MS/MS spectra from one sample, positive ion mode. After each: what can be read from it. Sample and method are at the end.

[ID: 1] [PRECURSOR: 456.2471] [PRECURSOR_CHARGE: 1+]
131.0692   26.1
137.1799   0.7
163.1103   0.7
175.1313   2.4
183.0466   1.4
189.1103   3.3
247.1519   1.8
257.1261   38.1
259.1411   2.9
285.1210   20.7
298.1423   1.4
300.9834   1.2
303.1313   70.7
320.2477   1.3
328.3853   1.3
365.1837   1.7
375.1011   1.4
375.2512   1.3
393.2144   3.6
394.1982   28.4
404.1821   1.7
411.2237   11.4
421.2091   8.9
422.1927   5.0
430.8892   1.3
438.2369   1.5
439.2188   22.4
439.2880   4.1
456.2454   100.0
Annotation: The ion is C25H34N3O5+. (p = 0.99). RT 398 s.
Assigned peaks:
131.0692: C6H11O3+
189.1103: C9H17O4+
257.1261: C15H17N2O2+
259.1411: C15H19N2O2+
285.1210: C16H17N2O3+
303.1313: C16H19N2O4+
393.2144: C24H29N2O3+ (loss of CH5NO2)
394.1982: C24H28NO4+ (loss of CH6N2O)
411.2237: C24H31N2O4+ (loss of CH3NO)
421.2091: C25H29N2O4+ (loss of H2O + NH3)
439.2188: C25H31N2O5+ (loss of NH3)
456.2454: C25H34N3O5+ (precursor)

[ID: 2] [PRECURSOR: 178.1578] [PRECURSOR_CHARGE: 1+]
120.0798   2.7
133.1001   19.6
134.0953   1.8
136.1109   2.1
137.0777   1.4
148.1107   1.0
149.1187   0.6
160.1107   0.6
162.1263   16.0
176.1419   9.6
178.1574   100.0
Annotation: Ion C12H20N+, likely [M+H]+ of C12H19N; structure open. Likely class: Benzene and substituted derivatives. (p = 0.98). RT 390 s.
Candidates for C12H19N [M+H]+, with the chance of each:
2,6-Diisopropylaniline, CC(C)c1cccc(C(C)C)c1N: 31%
not listed: 69%
Assigned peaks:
120.0798: C8H10N+ (loss of C4H10)
133.1001: C10H13+ (loss of C2H7N)
134.0953: C9H12N+ (loss of C3H8)
136.1109: C9H14N+ (loss of C3H6)
148.1107: C10H14N+ (loss of C2H6)
162.1263: C11H16N+ (loss of CH4)
178.1574: C12H20N+ (precursor)

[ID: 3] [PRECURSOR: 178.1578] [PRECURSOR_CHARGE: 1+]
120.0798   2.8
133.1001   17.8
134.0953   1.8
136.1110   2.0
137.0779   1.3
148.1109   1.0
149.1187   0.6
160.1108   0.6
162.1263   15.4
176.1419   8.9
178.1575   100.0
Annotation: Ion C12H20N+, likely [M+H]+ of C12H19N; structure open. Likely class: Benzene and substituted derivatives. (p = 0.98). RT 384 s.
Candidates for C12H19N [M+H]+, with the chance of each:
2,6-Diisopropylaniline, CC(C)c1cccc(C(C)C)c1N: 31%
not listed: 69%
Assigned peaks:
120.0798: C8H10N+ (loss of C4H10)
133.1001: C10H13+ (loss of C2H7N)
134.0953: C9H12N+ (loss of C3H8)
136.1110: C9H14N+ (loss of C3H6)
148.1109: C10H14N+ (loss of C2H6)
162.1263: C11H16N+ (loss of CH4)
178.1575: C12H20N+ (precursor)

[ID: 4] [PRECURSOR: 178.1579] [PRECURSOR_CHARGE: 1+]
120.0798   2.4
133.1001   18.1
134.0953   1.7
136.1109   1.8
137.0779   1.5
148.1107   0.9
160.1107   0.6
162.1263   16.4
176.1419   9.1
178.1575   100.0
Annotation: Ion C12H20N+, likely [M+H]+ of C12H19N; structure open. (p = 0.98). RT 378 s.
Candidates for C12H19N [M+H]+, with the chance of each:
2,6-Diisopropylaniline, CC(C)c1cccc(C(C)C)c1N: 31%
not listed: 69%
Assigned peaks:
120.0798: C8H10N+ (loss of C4H10)
133.1001: C10H13+ (loss of C2H7N)
134.0953: C9H12N+ (loss of C3H8)
136.1109: C9H14N+ (loss of C3H6)
148.1107: C10H14N+ (loss of C2H6)
162.1263: C11H16N+ (loss of CH4)
178.1575: C12H20N+ (precursor)

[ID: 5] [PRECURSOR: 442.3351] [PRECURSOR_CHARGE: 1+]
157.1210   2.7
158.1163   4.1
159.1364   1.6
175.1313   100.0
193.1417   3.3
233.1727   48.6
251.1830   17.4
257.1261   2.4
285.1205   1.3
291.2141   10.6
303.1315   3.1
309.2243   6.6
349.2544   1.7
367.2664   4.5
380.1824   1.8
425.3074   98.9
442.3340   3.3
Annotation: Ion C21H48NO8+, likely [M+NH4]+ of C21H44O8; structure open. (p = 0.90). RT 366 s.
Assigned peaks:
158.1163: C8H16NO2+
175.1313: C9H19O3+
233.1727: C12H25O4+
251.1830: C12H27O5+
309.2243: C15H33O6+
367.2664: C18H39O7+ (loss of C3H9NO)
425.3074: C21H45O8+ (loss of NH3)
442.3340: C21H48NO8+ (precursor)

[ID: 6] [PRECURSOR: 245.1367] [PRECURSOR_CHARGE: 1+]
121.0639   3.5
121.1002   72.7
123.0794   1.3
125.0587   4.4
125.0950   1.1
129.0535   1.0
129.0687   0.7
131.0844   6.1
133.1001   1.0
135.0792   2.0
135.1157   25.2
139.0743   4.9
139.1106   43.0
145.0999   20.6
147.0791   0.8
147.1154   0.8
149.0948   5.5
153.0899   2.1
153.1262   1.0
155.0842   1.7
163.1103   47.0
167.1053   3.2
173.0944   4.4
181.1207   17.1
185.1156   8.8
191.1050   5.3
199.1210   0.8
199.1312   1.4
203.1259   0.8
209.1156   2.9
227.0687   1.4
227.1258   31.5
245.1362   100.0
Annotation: The ion is C12H21O5+. (p = 1.00). RT 375 s.
Assigned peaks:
121.0639: C8H9O+
121.1002: C9H13+
125.0587: C7H9O2+
131.0844: C10H11+
135.1157: C10H15+
139.0743: C8H11O2+
139.1106: C9H15O+
145.0999: C11H13+
149.0948: C10H13O+ (loss of C2H8O4)
163.1103: C11H15O+ (loss of CH6O4)
167.1053: C10H15O2+ (loss of C2H6O3)
173.0944: C12H13O+ (loss of H8O4)
181.1207: C11H17O2+ (loss of CH2O2 + H2O)
185.1156: C10H17O3+ (loss of C2H4O2)
191.1050: C12H15O2+ (loss of 3 H2O)
227.1258: C12H19O4+ (loss of H2O)
245.1362: C12H21O5+ (precursor)

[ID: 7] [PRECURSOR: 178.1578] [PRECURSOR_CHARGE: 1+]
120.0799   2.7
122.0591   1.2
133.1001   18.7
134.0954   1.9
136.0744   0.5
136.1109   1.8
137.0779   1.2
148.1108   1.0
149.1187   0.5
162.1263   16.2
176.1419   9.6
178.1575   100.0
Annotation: Ion C12H20N+, likely [M+H]+ of C12H19N; structure open. Likely class: Benzene and substituted derivatives. (p = 0.98). RT 396 s.
Candidates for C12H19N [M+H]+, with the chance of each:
2,6-Diisopropylaniline, CC(C)c1cccc(C(C)C)c1N: 31%
not listed: 69%
Assigned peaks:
120.0799: C8H10N+ (loss of C4H10)
133.1001: C10H13+ (loss of C2H7N)
134.0954: C9H12N+ (loss of C3H8)
136.1109: C9H14N+ (loss of C3H6)
148.1108: C10H14N+ (loss of C2H6)
162.1263: C11H16N+ (loss of CH4)
178.1575: C12H20N+ (precursor)

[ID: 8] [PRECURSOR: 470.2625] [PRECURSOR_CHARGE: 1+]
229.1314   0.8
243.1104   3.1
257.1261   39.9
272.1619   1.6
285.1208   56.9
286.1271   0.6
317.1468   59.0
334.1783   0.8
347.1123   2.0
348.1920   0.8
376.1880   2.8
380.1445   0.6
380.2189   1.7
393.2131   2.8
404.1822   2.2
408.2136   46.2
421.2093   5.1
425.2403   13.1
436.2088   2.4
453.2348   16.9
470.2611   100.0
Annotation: The ion is C26H36N3O5+. (p = 0.92). RT 383 s.
Assigned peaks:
243.1104: C14H15N2O2+
257.1261: C15H17N2O2+
285.1208: C16H17N2O3+
317.1468: C17H21N2O4+
376.1880: C24H26NO3+ (loss of C2H10N2O2)
393.2131: C24H29N2O3+ (loss of C2H7NO2)
408.2136: C25H30NO4+ (loss of CH6N2O)
421.2093: C25H29N2O4+ (loss of CH7NO)
425.2403: C25H33N2O4+ (loss of CH3NO)
453.2348: C26H33N2O5+ (loss of NH3)
470.2611: C26H36N3O5+ (precursor)

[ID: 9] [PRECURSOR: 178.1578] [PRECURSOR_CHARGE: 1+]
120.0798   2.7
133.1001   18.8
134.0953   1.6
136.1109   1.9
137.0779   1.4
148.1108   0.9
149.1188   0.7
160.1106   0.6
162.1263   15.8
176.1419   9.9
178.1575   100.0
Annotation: Ion C12H20N+, likely [M+H]+ of C12H19N; structure open. (p = 0.98). RT 403 s.
Candidates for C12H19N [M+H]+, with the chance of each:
2,6-Diisopropylaniline, CC(C)c1cccc(C(C)C)c1N: 31%
not listed: 69%
Assigned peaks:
120.0798: C8H10N+ (loss of C4H10)
133.1001: C10H13+ (loss of C2H7N)
134.0953: C9H12N+ (loss of C3H8)
136.1109: C9H14N+ (loss of C3H6)
148.1108: C10H14N+ (loss of C2H6)
162.1263: C11H16N+ (loss of CH4)
178.1575: C12H20N+ (precursor)

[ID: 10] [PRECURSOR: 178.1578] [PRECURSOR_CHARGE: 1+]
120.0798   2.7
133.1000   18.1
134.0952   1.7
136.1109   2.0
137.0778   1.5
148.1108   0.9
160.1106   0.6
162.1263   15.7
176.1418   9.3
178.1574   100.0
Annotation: Ion C12H20N+, likely [M+H]+ of C12H19N; structure open. (p = 0.98). RT 360 s.
Candidates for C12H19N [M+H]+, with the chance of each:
2,6-Diisopropylaniline, CC(C)c1cccc(C(C)C)c1N: 31%
not listed: 69%
Assigned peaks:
120.0798: C8H10N+ (loss of C4H10)
133.1000: C10H13+ (loss of C2H7N)
134.0952: C9H12N+ (loss of C3H8)
136.1109: C9H14N+ (loss of C3H6)
148.1108: C10H14N+ (loss of C2H6)
162.1263: C11H16N+ (loss of CH4)
178.1574: C12H20N+ (precursor)

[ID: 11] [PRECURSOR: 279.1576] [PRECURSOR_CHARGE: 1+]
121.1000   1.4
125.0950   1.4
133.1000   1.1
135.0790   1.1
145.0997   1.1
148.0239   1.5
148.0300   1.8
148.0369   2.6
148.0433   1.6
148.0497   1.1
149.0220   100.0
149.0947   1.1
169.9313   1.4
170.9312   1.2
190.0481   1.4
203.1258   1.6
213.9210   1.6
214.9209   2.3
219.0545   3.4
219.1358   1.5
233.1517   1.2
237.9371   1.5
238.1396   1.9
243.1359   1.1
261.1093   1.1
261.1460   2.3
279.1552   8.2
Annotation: Ion C16H23O4+, likely [M+H]+ of C16H22O4; structure open. (p = 0.91). RT 355 s.
Candidates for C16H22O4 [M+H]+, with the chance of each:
Dibutyl phthalate, CCCCOC(=O)c1ccccc1C(=O)OCCCC: 7%
Diisobutyl phthalate, CC(C)COC(=O)c1ccccc1C(=O)OCC(C)C: 3%
not listed: 90%
Assigned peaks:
149.0220: C8H5O3+
279.1552: C16H23O4+ (precursor)

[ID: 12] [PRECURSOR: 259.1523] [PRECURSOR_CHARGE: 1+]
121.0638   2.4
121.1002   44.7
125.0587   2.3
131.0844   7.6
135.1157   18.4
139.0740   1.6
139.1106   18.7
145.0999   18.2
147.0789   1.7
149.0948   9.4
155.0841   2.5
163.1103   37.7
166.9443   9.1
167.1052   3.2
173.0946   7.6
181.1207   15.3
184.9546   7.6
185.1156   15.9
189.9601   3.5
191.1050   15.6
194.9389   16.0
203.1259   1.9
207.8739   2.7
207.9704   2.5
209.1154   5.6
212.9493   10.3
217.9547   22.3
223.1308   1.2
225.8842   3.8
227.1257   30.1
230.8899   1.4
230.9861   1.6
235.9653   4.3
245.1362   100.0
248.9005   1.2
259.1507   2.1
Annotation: Ion C13H23O5+, likely [M+H]+ of C13H22O5; structure open. (p = 0.91). RT 373 s.
Assigned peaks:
121.1002: C9H13+
131.0844: C10H11+
135.1157: C10H15+
139.1106: C9H15O+
145.0999: C11H13+
149.0948: C10H13O+
163.1103: C11H15O+ (loss of C2H8O4)
173.0946: C12H13O+ (loss of CH10O4)
181.1207: C11H17O2+ (loss of C2H6O3)
185.1156: C10H17O3+ (loss of C3H6O2)
191.1050: C12H15O2+ (loss of CH8O3)
209.1154: C12H17O3+ (loss of CH6O2)
227.1257: C12H19O4+ (loss of CH4O)
245.1362: C12H21O5+ (loss of CH2)
259.1507: C13H23O5+ (precursor)

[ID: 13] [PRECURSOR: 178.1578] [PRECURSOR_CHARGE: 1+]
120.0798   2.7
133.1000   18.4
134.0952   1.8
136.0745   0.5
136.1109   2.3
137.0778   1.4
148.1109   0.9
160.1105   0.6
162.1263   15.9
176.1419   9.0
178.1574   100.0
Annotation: The ion is C12H20N+. Likely class: Benzene and substituted derivatives. (p = 1.00). RT 348 s.
Assigned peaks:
120.0798: C8H10N+ (loss of C4H10)
133.1000: C10H13+ (loss of C2H7N)
134.0952: C9H12N+ (loss of C3H8)
136.1109: C9H14N+ (loss of C3H6)
148.1109: C10H14N+ (loss of C2H6)
162.1263: C11H16N+ (loss of CH4)
178.1574: C12H20N+ (precursor)

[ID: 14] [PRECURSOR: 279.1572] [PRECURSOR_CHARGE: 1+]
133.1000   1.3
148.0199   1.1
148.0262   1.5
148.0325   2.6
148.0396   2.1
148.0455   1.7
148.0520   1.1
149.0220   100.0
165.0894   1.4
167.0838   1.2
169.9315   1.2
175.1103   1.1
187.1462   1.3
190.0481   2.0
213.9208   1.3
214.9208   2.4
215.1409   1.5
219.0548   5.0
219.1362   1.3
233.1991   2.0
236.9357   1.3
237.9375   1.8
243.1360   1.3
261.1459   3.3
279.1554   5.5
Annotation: Ion C16H23O4+, likely [M+H]+ of C16H22O4; structure open. (p = 0.93). RT 387 s.
Assigned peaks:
149.0220: C8H5O3+
279.1554: C16H23O4+ (precursor)

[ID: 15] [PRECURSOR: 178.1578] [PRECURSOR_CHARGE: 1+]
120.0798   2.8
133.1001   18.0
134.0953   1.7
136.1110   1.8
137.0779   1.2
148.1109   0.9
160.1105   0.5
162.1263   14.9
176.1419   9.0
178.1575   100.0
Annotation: Ion C12H20N+, likely [M+H]+ of C12H19N; structure open. (p = 0.98). RT 367 s.
Candidates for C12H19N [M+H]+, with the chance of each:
2,6-Diisopropylaniline, CC(C)c1cccc(C(C)C)c1N: 31%
not listed: 69%
Assigned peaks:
120.0798: C8H10N+ (loss of C4H10)
133.1001: C10H13+ (loss of C2H7N)
134.0953: C9H12N+ (loss of C3H8)
136.1110: C9H14N+ (loss of C3H6)
148.1109: C10H14N+ (loss of C2H6)
162.1263: C11H16N+ (loss of CH4)
178.1575: C12H20N+ (precursor)

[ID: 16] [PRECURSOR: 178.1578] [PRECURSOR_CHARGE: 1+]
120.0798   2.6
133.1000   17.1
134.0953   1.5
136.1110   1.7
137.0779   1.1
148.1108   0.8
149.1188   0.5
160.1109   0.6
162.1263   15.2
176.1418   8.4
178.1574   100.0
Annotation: Ion C12H20N+, likely [M+H]+ of C12H19N; structure open. (p = 0.98). RT 354 s.
Candidates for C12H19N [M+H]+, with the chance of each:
2,6-Diisopropylaniline, CC(C)c1cccc(C(C)C)c1N: 31%
not listed: 69%
Assigned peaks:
120.0798: C8H10N+ (loss of C4H10)
133.1000: C10H13+ (loss of C2H7N)
134.0953: C9H12N+ (loss of C3H8)
136.1110: C9H14N+ (loss of C3H6)
148.1108: C10H14N+ (loss of C2H6)
162.1263: C11H16N+ (loss of CH4)
178.1574: C12H20N+ (precursor)

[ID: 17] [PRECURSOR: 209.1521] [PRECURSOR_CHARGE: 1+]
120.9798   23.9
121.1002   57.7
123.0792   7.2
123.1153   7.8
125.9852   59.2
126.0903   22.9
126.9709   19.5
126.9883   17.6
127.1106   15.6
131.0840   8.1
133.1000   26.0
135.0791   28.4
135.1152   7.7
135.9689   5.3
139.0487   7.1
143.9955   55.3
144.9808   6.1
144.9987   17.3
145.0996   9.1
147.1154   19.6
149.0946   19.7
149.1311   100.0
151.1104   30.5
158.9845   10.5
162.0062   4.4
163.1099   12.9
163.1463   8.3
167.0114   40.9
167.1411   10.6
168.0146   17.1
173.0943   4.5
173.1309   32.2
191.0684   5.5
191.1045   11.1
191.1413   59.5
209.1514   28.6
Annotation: The ion is C13H21O2+. (p = 0.99). RT 352 s.
Candidates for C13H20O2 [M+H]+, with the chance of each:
CC(=O)C=CC12OC1(C)CCCC2(C)C: 32%
Nectriatone C, CC(=O)C=CC1(C)C(C)CCC(=O)C1C: 5%
not listed: 63%
Assigned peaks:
121.1002: C9H13+ (loss of C4H8O2)
123.0792: C8H11O+ (loss of C5H10O)
123.1153: C9H15+ (loss of C4H6O2)
127.1106: C8H15O+ (loss of C5H6O)
131.0840: C10H11+ (loss of C3H10O2)
133.1000: C10H13+ (loss of C3H8O2)
135.0791: C9H11O+ (loss of C4H10O)
135.1152: C10H15+ (loss of C3H6O2)
145.0996: C11H13+ (loss of C2H8O2)
147.1154: C11H15+ (loss of C2H6O2)
149.0946: C10H13O+ (loss of C3H8O)
149.1311: C11H17+ (loss of C2H4O2)
151.1104: C10H15O+ (loss of C3H6O)
163.1099: C11H15O+ (loss of C2H6O)
163.1463: C12H19+ (loss of CH2O2)
167.1411: C11H19O+ (loss of C2H2O)
173.1309: C13H17+ (loss of 2 H2O)
191.1413: C13H19O+ (loss of H2O)
209.1514: C13H21O2+ (precursor)

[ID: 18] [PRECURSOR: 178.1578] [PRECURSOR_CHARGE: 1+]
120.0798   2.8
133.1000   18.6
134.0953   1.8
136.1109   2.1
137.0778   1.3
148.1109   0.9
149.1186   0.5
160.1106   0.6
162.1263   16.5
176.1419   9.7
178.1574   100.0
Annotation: Ion C12H20N+, likely [M+H]+ of C12H19N; structure open. Likely class: Benzene and substituted derivatives. (p = 0.98). RT 372 s.
Candidates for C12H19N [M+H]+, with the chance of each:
2,6-Diisopropylaniline, CC(C)c1cccc(C(C)C)c1N: 31%
not listed: 69%
Assigned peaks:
120.0798: C8H10N+ (loss of C4H10)
133.1000: C10H13+ (loss of C2H7N)
134.0953: C9H12N+ (loss of C3H8)
136.1109: C9H14N+ (loss of C3H6)
148.1109: C10H14N+ (loss of C2H6)
162.1263: C11H16N+ (loss of CH4)
178.1574: C12H20N+ (precursor)

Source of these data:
Listed for the study as a whole: Synechococcus, environmental samples
Instrument: Orbitrap Fusion
Preparation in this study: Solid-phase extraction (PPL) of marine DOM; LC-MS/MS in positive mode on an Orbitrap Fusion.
Method: positive mode MS2, Orbitrap Fusion
Material: algal extract
Data set: DOM Interlab-LCMS 2021 - lab20
